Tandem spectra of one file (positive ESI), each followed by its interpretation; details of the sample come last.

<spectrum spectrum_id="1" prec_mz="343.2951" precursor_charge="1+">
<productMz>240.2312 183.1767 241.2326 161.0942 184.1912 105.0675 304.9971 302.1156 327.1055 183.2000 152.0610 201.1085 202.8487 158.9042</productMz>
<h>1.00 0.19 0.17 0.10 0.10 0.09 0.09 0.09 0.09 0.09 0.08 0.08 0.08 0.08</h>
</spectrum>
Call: Composition C19H39N2O3+; not identified further. tR 5.5 min.
Annotated peaks: m/z 240.2312 C15H30NO+ loss of C4H9NO2

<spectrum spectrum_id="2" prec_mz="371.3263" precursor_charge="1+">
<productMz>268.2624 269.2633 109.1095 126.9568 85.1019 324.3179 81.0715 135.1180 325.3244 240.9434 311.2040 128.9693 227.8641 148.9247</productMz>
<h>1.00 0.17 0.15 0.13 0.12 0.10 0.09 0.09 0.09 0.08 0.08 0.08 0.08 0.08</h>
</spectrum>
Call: Composition C21H43N2O3+; not identified further. tR 6.1 min.
Annotated peaks: m/z 85.1019 C6H13+; m/z 268.2624 C17H34NO+ loss of C4H9NO2

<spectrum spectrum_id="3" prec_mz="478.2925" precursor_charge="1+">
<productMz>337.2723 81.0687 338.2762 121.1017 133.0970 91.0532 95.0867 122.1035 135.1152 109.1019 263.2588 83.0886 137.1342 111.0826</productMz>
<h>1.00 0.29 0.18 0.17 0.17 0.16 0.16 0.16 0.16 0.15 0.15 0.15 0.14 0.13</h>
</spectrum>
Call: [M+H]+ of LPE 18:2, C23H44NO7P (rule-based lipid annotation). tR 6.4 min.
Annotated peaks: m/z 109.1019 C8H13+; m/z 121.1017 C9H13+; m/z 337.2723 C21H37O3+ loss of C2H8NO4P

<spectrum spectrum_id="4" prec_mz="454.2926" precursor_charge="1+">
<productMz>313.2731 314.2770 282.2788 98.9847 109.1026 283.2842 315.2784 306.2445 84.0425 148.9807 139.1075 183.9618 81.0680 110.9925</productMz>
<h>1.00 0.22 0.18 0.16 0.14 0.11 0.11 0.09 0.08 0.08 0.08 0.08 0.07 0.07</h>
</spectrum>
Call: lysophosphatidylethanolamine; LPE 16:0; C21H44NO7P; [M+H]+. tR 6.8 min.
Annotated peaks: m/z 98.9847 H4O4P+; m/z 282.2788 C18H36NO+ loss of C3H9O6P; m/z 306.2445 C19H32NO2+ loss of C2H13O5P; m/z 313.2731 C19H37O3+ loss of C2H8NO4P

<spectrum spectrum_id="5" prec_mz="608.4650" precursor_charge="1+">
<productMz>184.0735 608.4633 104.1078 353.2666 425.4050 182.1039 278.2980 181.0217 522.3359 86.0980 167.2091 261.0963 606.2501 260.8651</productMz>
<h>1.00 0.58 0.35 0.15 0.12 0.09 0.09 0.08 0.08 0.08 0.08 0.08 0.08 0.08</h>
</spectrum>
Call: Lipid: LPC 24:0 (C32H66NO7P, [M+H]+). tR 8.4 min.
Annotated peaks: m/z 104.1078 C5H14NO+; m/z 184.0735 C5H15NO4P+; m/z 608.4633 C32H67NO7P+ precursor

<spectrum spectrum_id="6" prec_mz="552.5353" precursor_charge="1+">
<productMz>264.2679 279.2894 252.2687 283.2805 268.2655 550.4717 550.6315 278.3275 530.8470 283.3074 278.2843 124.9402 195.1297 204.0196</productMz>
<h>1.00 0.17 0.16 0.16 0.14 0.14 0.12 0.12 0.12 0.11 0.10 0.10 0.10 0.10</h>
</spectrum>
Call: ceramide; Cer 18:1;O2/17:0; C35H69NO3; [M+H]+. tR 10.0 min.
Annotated peaks: m/z 252.2687 C17H34N+; m/z 264.2679 C18H34N+; m/z 278.2843 C19H36N+

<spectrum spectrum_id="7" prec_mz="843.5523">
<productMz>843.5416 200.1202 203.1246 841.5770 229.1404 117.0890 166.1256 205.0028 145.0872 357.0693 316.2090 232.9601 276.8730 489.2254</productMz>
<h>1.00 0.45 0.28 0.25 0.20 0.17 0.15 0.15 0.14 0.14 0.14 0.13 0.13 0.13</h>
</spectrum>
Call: Unassigned. tR 11.1 min.

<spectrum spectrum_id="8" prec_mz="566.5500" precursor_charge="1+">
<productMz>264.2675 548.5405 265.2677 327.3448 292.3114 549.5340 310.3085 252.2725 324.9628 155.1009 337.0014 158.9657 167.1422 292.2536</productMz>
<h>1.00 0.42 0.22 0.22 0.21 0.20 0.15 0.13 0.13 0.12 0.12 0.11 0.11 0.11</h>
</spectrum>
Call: Lipid: Cer 18:1;O2/18:0 (C36H71NO3, [M+H]+). Double-bond positions are not determined. tR 11.3 min.
Annotated peaks: m/z 167.1422 C11H19O+; m/z 264.2675 C18H34N+; m/z 310.3085 C20H40NO+; m/z 548.5405 C36H70NO2+ loss of H2O

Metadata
Organism or sample type: Mus musculus
Acquired on: maXis
Method: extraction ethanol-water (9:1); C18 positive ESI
Genotype: specific pathogen free
Sex: female
Extract: ethanol-water (9:1)
Health: healthy
Study: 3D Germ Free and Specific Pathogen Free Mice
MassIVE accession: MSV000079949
